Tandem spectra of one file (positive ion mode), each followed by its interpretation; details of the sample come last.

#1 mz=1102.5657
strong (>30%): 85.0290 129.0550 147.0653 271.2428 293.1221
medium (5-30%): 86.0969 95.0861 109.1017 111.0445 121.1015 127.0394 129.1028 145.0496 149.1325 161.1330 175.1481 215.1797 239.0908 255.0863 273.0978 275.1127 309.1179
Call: Ion formula C50H88NO25+; adduct and structure open. Likely class: Prenol lipids. Estimated probability 1.00. RT = 5.5 min.
Fragment ions: m/z 85.0290 C4H5O2+; m/z 95.0861 C7H11+; m/z 109.1017 C8H13+; m/z 111.0445 C6H7O2+; m/z 121.1015 C9H13+; m/z 127.0394 C6H7O3+; m/z 129.0550 C6H9O3+; m/z 145.0496 C6H9O4+; m/z 147.0653 C6H11O4+; m/z 149.1325 C11H17+; m/z 161.1330 C12H17+; m/z 175.1481 C13H19+; m/z 215.1797 C16H23+; m/z 239.0908 C12H15O5+; m/z 255.0863 C12H15O6+; m/z 271.2428 C20H31+; m/z 273.0978 C12H17O7+; m/z 275.1127 C12H19O7+; m/z 309.1179 C12H21O9+

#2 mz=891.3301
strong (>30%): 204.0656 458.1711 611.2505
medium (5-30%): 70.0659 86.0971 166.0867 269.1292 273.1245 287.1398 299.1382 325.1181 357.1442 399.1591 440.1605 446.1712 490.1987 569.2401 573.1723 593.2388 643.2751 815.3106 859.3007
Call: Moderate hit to Ep-PxB-4, C=CC1=C(C)C(=Cc2[nH]c(C3c4[nH]c(Cc5[nH]c(C=O)c(C)c5CCOC5OC(COC(=O)CC(=O)O)C(O)C(O)C5O)c(C)c4C(=O)C3C(=O)OC)c(CCC(=O)O)c2C)NC1=O; C44H50N4O16 as [M+H]+. The formula is firmer than the structure. RT = 5.5 min.
Fragment ions: m/z 166.0867 C9H12NO2+; m/z 204.0656 C11H10NO3+; m/z 269.1292 C16H17N2O2+; m/z 273.1245 C15H17N2O3+; m/z 287.1398 C16H19N2O3+; m/z 325.1181 C18H17N2O4+; m/z 357.1442 C19H21N2O5+; m/z 399.1591 C26H23O4+; m/z 446.1712 C25H24N3O5+; m/z 458.1711 C26H24N3O5+; m/z 490.1987 C27H28N3O6+; m/z 573.1723 C27H29N2O12+

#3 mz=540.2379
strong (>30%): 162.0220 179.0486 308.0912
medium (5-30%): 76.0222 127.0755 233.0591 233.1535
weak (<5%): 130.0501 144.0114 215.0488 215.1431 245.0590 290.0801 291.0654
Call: Ion C25H38N3O8S+, likely [M+H]+ of C25H37N3O8S; structure open. Likely class: Carboxylic acids and derivatives. Estimated probability 0.91. RT = 5.5 min.
Fragment ions: m/z 76.0222 C2H6NS+; m/z 127.0755 C7H11O2+; m/z 130.0501 C5H8NO3+; m/z 162.0220 C5H8NO3S+; m/z 233.1535 C15H21O2+; m/z 308.0912 C10H18N3O6S+

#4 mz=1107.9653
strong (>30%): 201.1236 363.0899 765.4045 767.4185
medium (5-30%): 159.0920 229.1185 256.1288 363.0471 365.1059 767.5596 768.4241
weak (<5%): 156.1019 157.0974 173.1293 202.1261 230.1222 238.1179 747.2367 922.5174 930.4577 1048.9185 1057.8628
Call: No annotation. RT = 5.4 min

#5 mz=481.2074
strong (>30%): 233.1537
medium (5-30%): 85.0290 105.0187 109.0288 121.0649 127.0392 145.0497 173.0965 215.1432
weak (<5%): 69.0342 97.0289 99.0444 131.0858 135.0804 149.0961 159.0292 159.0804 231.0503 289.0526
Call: Ion formula C24H33O10+; adduct and structure open. Likely class: Prenol lipids. Estimated probability 0.99. RT = 5.6 min.
Fragment ions: m/z 85.0290 C4H5O2+; m/z 105.0187 C3H5O4+; m/z 109.0288 C6H5O2+; m/z 121.0649 C8H9O+; m/z 127.0392 C6H7O3+; m/z 145.0497 C6H9O4+; m/z 159.0292 C6H7O5+; m/z 173.0965 C12H13O+; m/z 215.1432 C15H19O+; m/z 233.1537 C15H21O2+

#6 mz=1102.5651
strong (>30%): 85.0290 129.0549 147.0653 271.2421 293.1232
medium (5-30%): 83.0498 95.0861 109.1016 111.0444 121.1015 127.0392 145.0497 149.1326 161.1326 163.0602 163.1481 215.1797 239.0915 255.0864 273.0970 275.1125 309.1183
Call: Putatively Capsianoside ii (C50H84O25, [M+NH4]+): C=CC(C)(CCC=C(C)CCC=C(C)CCC=C(C)COC1OC(C)C(O)C(OC2OC(COC3OC(C)C(O)C(O)C3O)C(O)C(O)C2O)C1O)OC1OC(CO)C(O)C(O)C1OC1OC(CO)C(O)C(O)C1O Isomers are not excluded. Compound class: Prenol lipids. RT = 5.4 min.
Fragment ions: m/z 83.0498 C5H7O+; m/z 85.0290 C4H5O2+; m/z 95.0861 C7H11+; m/z 109.1016 C8H13+; m/z 111.0444 C6H7O2+; m/z 121.1015 C9H13+; m/z 127.0392 C6H7O3+; m/z 129.0549 C6H9O3+; m/z 145.0497 C6H9O4+; m/z 147.0653 C6H11O4+; m/z 149.1326 C11H17+; m/z 161.1326 C12H17+; m/z 163.0602 C6H11O5+; m/z 163.1481 C12H19+; m/z 215.1797 C16H23+; m/z 239.0915 C12H15O5+; m/z 255.0864 C12H15O6+; m/z 271.2421 C20H31+; m/z 273.0970 C12H17O7+; m/z 275.1125 C12H19O7+; m/z 293.1232 C12H21O8+; m/z 309.1183 C12H21O9+

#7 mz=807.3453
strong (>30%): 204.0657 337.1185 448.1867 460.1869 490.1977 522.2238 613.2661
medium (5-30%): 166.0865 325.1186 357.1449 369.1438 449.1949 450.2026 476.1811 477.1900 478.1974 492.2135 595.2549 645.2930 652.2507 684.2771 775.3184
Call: Ion C41H51N4O13+, likely [M+H]+ of C41H50N4O13; structure open. Likely class: Tetrapyrroles and derivatives. Estimated probability 0.99. RT = 5.5 min.
Fragment ions: m/z 166.0865 C9H12NO2+; m/z 204.0657 C11H10NO3+; m/z 325.1186 C18H17N2O4+; m/z 337.1185 C19H17N2O4+; m/z 357.1449 C19H21N2O5+; m/z 369.1438 C20H21N2O5+; m/z 448.1867 C25H26N3O5+; m/z 450.2026 C25H28N3O5+; m/z 460.1869 C26H26N3O5+; m/z 476.1811 C26H26N3O6+; m/z 478.1974 C26H28N3O6+; m/z 490.1977 C27H28N3O6+; m/z 492.2135 C27H30N3O6+; m/z 522.2238 C28H32N3O7+; m/z 645.2930 C35H41N4O8+; m/z 652.2507 C33H38N3O11+; m/z 684.2771 C34H42N3O12+; m/z 775.3184 C40H47N4O12+ (loss of CH4O)
Chance of each structure for C41H50N4O13 [M+H]+: C=CC1=C(C)C(Cc2[nH]c(C3c4[nH]c(Cc5[nH]c(C=O)c(C)c5CCOC5OC(CO)C(O)C(O)C5O)c(C)c4C(=O)C3C(=O)OC)c(CCC(=O)O)c2C)NC1=O 0.48; other 0.52

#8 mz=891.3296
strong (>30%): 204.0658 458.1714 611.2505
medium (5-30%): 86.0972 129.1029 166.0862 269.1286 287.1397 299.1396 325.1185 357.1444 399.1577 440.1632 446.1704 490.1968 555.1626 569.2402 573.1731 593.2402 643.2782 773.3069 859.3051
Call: Level 3: C44H50N4O16 | [M+H]+ | Ep-PxB-4 or isomer | C=CC1=C(C)C(=Cc2[nH]c(C3c4[nH]c(Cc5[nH]c(C=O)c(C)c5CCOC5OC(COC(=O)CC(=O)O)C(O)C(O)C5O)c(C)c4C(=O)C3C(=O)OC)c(CCC(=O)O)c2C)NC1=O. RT = 5.5 min.
Fragment ions: m/z 166.0862 C9H12NO2+; m/z 204.0658 C11H10NO3+; m/z 269.1286 C16H17N2O2+; m/z 287.1397 C16H19N2O3+; m/z 325.1185 C18H17N2O4+; m/z 357.1444 C19H21N2O5+; m/z 446.1704 C25H24N3O5+; m/z 458.1714 C26H24N3O5+; m/z 490.1968 C27H28N3O6+; m/z 555.1626 C27H27N2O11+; m/z 573.1731 C27H29N2O12+; m/z 859.3051 C43H47N4O15+ (loss of CH4O)

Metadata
Organism listed for the study: Viridiplantae
Mass spectrometer: Orbitrap Fusion
Setting: botanical garden, adult live plants
Dataset: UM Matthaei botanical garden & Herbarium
